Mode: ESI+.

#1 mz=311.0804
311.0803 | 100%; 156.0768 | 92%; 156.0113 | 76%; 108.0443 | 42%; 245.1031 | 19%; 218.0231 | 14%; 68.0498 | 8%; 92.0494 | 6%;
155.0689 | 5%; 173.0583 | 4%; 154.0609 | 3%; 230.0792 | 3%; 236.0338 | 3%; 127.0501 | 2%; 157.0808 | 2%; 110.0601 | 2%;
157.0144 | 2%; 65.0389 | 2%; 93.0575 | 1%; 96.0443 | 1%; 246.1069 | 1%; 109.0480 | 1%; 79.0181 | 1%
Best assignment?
Fragments: 245.1031 C12H13N4O2+, 218.0231 C6H8N3O4S+, 156.0768 C6H10N3O2+, 156.0113 C6H6NO2S+, 108.0443 C6H6NO+, 92.0494 C6H6N+. [M+H]+ of Sulfadimethoxine (C12H14N4O4S); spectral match. COc1cc(NS(=O)(=O)c2ccc(N)cc2)nc(OC)n1 Ambiguous: Sulfadoxine (COc1ncnc(NS(=O)(=O)c2ccc(N)cc2)c1OC) fits too. Class: Benzene and substituted derivatives. Eluted at 3.7 min.

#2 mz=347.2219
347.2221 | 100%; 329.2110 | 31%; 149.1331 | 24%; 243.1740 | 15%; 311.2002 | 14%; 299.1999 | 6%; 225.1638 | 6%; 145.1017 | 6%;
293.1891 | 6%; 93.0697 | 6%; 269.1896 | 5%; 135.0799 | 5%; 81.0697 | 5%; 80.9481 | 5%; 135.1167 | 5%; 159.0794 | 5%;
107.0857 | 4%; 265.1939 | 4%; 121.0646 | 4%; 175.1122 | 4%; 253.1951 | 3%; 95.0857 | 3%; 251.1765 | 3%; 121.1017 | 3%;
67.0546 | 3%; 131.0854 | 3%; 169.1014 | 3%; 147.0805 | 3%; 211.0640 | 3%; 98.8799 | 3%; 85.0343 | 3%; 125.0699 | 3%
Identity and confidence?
Assigned ions: 329.2110 C21H29O3+, 243.1740 C17H23O+, 149.1331 C11H17+. The ion is C21H31O4+. Likely class: Steroids and steroid derivatives. Confidence 1.00. Eluted at 3.7 min.
Candidates, with the chance of each: 0.19 Tetrahydrocortisone, CC12CCC(O)CC1CCC1C2C(=O)CC2(C)C1CCC2(O)C(=O)CO as [M+H-H2O]+ | 0.09 CC12CCCC=C1CCC1C2C(=O)CC2(C)C1CCC2(O)C(=O)CO as [M+H]+ | 0.06 21-hydroxy-5beta-pregnane-3,11,20-trione, CC12CC(=O)C3C(CCC4CC(=O)CCC43C)C1CCC2C(=O)CO as [M+H]+ | 0.66 other

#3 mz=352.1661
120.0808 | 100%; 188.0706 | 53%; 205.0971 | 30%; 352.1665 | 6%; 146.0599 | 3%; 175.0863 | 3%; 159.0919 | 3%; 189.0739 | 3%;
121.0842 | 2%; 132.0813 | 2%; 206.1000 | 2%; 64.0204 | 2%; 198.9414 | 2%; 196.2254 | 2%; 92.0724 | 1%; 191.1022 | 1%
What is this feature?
Diagnostic: 120.0808 phenylalanine immonium. Neutral formula C20H21N3O3 ([M+H]+); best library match H-phe-trp-oh, SMILES NC(Cc1ccccc1)C(=O)NC(Cc1c[nH]c2ccccc12)C(=O)O. Class: Carboxylic acids and derivatives. Eluted at 3.1 min.

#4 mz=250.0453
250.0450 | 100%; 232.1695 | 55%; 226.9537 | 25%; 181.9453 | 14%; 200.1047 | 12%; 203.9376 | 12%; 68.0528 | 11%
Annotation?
No annotation. Eluted at 3.1 min.

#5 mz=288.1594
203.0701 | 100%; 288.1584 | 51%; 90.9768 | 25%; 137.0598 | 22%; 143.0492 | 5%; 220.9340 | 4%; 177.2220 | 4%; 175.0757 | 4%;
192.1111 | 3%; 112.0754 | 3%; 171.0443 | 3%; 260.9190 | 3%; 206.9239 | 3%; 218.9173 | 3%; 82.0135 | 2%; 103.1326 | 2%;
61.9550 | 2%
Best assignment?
Main product ions: 203.0701 C12H11O3+, 143.0492 C10H7O+, 137.0598 C8H9O2+. The ion is C17H22NO3+. Confidence 0.99. Eluted at 3.8 min.

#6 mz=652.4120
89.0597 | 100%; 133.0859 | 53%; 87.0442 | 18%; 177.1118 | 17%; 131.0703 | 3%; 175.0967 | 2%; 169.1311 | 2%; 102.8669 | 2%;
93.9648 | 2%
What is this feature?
Assigned ions: 133.0859 C6H13O3+, 89.0597 C4H9O2+. Formula C28H58O15, ion [M+NH4]+. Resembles HO-PEG14-OH (OCCOCCOCCOCCOCCOCCOCCOCCOCCOCCOCCOCCOCCOCCO) but not peak for peak; possibly an isomer. Eluted at 3.1 min.

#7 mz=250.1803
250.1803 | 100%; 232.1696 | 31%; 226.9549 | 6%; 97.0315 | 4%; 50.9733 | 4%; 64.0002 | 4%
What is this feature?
The ion is C15H24NO2+. Confidence 0.98. Eluted at 3.1 min.

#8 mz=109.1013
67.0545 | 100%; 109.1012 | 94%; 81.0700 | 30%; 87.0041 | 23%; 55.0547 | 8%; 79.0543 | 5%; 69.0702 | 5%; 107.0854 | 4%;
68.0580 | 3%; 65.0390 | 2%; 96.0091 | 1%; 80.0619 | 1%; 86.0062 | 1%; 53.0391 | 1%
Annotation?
Fragments: 81.0700 C6H9+, 67.0545 C5H7+. The ion is C8H13+. Confidence 1.00. Eluted at 3.2 min.

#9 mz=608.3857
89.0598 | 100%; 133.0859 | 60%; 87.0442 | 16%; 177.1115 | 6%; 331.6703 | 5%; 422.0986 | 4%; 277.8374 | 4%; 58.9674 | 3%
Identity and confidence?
Main product ions: 133.0859 C6H13O3+, 89.0598 C4H9O2+. C26H54O14, seen as [M+NH4]+; assigned to HO-PEG13-OH, OCCOCCOCCOCCOCCOCCOCCOCCOCCOCCOCCOCCOCCO. Confidence 0.96. Eluted at 3.0 min.
Candidates for C26H54O14 [M+NH4]+, with the chance of each: 0.96 HO-PEG13-OH, OCCOCCOCCOCCOCCOCCOCCOCCOCCOCCOCCOCCOCCO | 0.04 other

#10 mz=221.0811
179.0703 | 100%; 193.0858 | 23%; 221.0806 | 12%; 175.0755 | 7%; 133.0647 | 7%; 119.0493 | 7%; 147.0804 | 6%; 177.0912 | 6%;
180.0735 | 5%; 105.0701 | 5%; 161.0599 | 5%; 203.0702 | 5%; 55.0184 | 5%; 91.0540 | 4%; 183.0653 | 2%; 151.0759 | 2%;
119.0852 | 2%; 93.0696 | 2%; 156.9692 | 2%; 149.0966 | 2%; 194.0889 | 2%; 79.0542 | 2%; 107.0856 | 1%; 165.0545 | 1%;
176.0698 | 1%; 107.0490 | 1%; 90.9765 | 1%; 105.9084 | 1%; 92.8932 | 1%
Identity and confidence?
Fragments: 193.0858 C11H13O3+, 179.0703 C10H11O3+, 175.0755 C11H11O2+, 133.0647 C9H9O+. The ion is C12H13O4+. Confidence 1.00. Eluted at 3.0 min.
Candidates for C12H14O5 [M+H-H2O]+, with the chance of each: 0.27 3-carboxy-4-methyl-5-propylene-2-furanpropanoic acid, CC=Cc1oc(CCC(=O)O)c(C(=O)O)c1C | 0.05 3,4-dimethyl-5-carboxyethyl-2-furanacrylic acid, Cc1c(C=CC(=O)O)oc(CCC(=O)O)c1C | 0.68 other

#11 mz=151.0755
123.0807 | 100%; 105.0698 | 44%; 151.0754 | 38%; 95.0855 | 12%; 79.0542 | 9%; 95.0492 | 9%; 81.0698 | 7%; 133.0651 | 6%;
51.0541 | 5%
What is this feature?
The ion is C9H11O2+. Confidence 1.00. Eluted at 3.0 min.

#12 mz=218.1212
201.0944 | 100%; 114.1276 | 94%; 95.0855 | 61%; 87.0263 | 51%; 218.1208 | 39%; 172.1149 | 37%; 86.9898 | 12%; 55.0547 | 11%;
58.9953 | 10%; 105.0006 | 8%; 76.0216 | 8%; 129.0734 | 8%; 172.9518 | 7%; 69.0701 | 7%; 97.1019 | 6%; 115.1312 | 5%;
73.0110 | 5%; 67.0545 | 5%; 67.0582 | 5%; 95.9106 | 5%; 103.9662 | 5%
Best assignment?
Fragment formulas: 201.0944 C10H17O2S+, 114.1276 C7H16N+. Likely formula C10H19NO2S ([M+H]+, ion C10H20NO2S+). Likely class: Carboxylic acids and derivatives. Confidence 0.98. Eluted at 3.4 min.
Candidates for C10H19NO2S [M+H]+, with the chance of each: 0.38 2-hexyl-1,3-thiazolidine-4-carboxylic acid, CCCCCCC1NC(C(=O)O)CS1 | 0.62 other

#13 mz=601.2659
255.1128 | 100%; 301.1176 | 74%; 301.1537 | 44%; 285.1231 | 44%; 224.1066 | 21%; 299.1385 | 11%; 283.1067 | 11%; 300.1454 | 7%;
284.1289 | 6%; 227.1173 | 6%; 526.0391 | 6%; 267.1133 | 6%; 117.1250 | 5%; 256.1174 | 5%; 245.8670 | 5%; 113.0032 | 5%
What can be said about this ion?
Peaks explained: 301.1537 C17H21N2O3+, 301.1176 C16H17N2O4+, 285.1231 C16H17N2O3+, 255.1128 C15H15N2O2+. Likely formula C33H36N4O7 ([M+H]+, ion C33H37N4O7+). Likely class: Tetrapyrroles and derivatives. Confidence 0.97. Eluted at 3.5 min.

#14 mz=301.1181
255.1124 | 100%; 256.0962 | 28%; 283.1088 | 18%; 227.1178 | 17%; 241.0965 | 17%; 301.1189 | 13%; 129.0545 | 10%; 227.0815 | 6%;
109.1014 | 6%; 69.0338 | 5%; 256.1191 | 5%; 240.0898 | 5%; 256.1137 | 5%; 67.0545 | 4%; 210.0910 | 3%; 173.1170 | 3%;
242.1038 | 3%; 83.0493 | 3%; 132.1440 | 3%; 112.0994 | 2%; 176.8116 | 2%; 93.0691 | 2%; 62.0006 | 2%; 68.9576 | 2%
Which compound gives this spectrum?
Assigned ions: 256.0962 C15H14NO3+, 255.1124 C15H15N2O2+, 241.0965 C14H13N2O2+, 227.1178 C14H15N2O+. Likely formula C16H16N2O4 ([M+H]+, ion C16H17N2O4+). Confidence 0.82. Eluted at 3.3 min.
Candidates for C16H16N2O4 [M+H]+, with the chance of each: 0.05 C=CC1=C(C)C(=CC2=C(C)C(=CCC(=O)O)C(=O)N2)NC1=O (in silico) | 0.05 C=CC1=C(C)C(=O)NC1=CC1=C(C)C(=CCC(=O)O)C(=O)N1 (in silico) | 0.90 other

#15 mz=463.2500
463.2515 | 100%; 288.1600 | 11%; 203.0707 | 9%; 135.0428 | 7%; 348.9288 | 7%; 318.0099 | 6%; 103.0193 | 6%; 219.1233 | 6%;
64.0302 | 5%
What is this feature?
Not annotated. Eluted at 3.6 min.

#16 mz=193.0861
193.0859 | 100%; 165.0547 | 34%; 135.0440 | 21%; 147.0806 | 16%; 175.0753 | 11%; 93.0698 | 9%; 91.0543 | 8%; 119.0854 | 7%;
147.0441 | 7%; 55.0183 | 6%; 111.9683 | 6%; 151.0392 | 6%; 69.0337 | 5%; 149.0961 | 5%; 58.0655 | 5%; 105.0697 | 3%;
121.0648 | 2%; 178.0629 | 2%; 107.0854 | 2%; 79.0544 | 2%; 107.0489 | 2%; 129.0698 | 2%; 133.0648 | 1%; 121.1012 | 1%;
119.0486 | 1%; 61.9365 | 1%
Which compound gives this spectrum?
Assigned ions: 175.0753 C11H11O2+, 165.0547 C9H9O3+, 147.0806 C10H11O+, 135.0440 C8H7O2+, 93.0698 C7H9+, 91.0543 C7H7+. The ion is C11H13O3+. Confidence 1.00. Eluted at 3.0 min.

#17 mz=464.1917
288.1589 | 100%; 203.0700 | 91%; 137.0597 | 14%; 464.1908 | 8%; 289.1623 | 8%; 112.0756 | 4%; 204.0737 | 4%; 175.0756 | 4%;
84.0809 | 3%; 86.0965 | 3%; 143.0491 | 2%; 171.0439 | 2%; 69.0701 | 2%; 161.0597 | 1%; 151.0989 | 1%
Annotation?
Fragment formulas: 288.1589 C17H22NO3+, 203.0700 C12H11O3+, 137.0597 C8H9O2+, 112.0756 C6H10NO+. Likely formula C23H29NO9 ([M+H]+, ion C23H30NO9+). Likely class: Organooxygen compounds. Confidence 0.99. Eluted at 3.7 min.
Candidates for C23H29NO9 [M+H]+, with the chance of each: 0.21 COc1cc(C=CC=CC(=O)N2CCCCC2)ccc1OC1OC(C(=O)O)C(O)C(O)C1O (in silico) | 0.03 COc1ccc(C=CC=CC(=O)N2CCCCC2)cc1OC1OC(C(=O)O)C(O)C(O)C1O (in silico) | 0.76 other

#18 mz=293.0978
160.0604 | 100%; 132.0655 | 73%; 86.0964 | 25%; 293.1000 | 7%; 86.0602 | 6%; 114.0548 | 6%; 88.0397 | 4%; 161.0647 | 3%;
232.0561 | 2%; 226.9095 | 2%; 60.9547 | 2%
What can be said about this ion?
Fragments: 160.0604 C6H10NO4+, 132.0655 C5H10NO3+, 114.0548 C5H8NO2+, 88.0397 C3H6NO2+, 86.0602 C4H8NO+. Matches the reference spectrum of EDTA. Formula C10H16N2O8, ion [M+H]+, structure O=C(O)CN(CCN(CC(=O)O)CC(=O)O)CC(=O)O. Eluted at 3.8 min.

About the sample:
Source: Homo sapiens
Mass spectrometer: Q Exactive
Run details: clinical group: sleep deprivation; extract: methanol-water (4:1); material: blood plasma; time: Visit1; method: C18 positive mode Q Exactive; sampling clock time: 17:20
Project: ONR Primary - Human-Plasma
Tags: GNPS, metabolomics, sleep, humans
Accession: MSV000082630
